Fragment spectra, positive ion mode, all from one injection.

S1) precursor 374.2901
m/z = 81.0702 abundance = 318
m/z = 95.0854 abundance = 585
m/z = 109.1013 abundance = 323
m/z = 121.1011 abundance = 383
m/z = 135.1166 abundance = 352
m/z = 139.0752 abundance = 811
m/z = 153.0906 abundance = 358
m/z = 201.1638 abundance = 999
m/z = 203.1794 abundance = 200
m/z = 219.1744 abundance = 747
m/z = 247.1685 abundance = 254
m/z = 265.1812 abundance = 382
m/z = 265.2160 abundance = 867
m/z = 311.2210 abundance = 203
C20H40NO5+; most likely C20H36O5 as [M+NH4]+. No structure assigned. (p = 0.93). It comes off at 388 s.
Fragment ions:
81.0702 = C6H9+
95.0854 = C7H11+
109.1013 = C8H13+
135.1166 = C10H15+
139.0752 = C8H11O2+
153.0906 = C9H13O2+
201.1638 = C15H21+
203.1794 = C15H23+
265.2160 = C17H29O2+
311.2210 = C18H31O4+

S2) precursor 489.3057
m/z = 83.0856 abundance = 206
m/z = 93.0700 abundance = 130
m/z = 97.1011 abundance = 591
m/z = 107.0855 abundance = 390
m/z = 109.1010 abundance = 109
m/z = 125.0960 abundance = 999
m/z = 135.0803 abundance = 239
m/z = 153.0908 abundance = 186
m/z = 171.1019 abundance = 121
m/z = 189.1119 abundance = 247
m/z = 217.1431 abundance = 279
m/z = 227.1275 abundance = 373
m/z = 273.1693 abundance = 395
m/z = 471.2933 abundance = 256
Ion formula C25H45O9+; adduct and structure open. (p = 0.94). It comes off at 372 s.
Fragment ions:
83.0856 = C6H11+
93.0700 = C7H9+
97.1011 = C7H13+
107.0855 = C8H11+
109.1010 = C8H13+
153.0908 = C9H13O2+
171.1019 = C9H15O3+
189.1119 = C9H17O4+
217.1431 = C11H21O4+
227.1275 = C12H19O4+
273.1693 = C14H25O5+
471.2933 = C25H43O8+

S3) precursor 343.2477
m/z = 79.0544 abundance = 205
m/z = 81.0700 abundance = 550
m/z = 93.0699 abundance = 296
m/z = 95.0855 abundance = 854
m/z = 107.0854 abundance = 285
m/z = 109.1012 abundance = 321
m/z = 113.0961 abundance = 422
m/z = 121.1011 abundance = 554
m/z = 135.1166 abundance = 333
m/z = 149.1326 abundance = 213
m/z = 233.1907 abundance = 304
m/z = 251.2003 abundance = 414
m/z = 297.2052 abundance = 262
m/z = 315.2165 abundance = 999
C19H35O5+; most likely C19H34O5 as [M+H]+. No structure assigned. Class: Fatty Acyls. (p = 0.89). It comes off at 358 s.
Fragment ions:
79.0544 = C6H7+
81.0700 = C6H9+
93.0699 = C7H9+
95.0855 = C7H11+
107.0854 = C8H11+
109.1012 = C8H13+
113.0961 = C7H13O+
135.1166 = C10H15+
149.1326 = C11H17+
233.1907 = C16H25O+
251.2003 = C16H27O2+
297.2052 = C17H29O4+
315.2165 = C17H31O5+

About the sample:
Study organism: Homo sapiens
Instrument: Q Exactive
Preparation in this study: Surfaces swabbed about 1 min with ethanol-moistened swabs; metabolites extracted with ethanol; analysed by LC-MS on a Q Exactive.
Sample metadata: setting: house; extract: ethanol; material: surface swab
Dataset: Homechem LCMS data
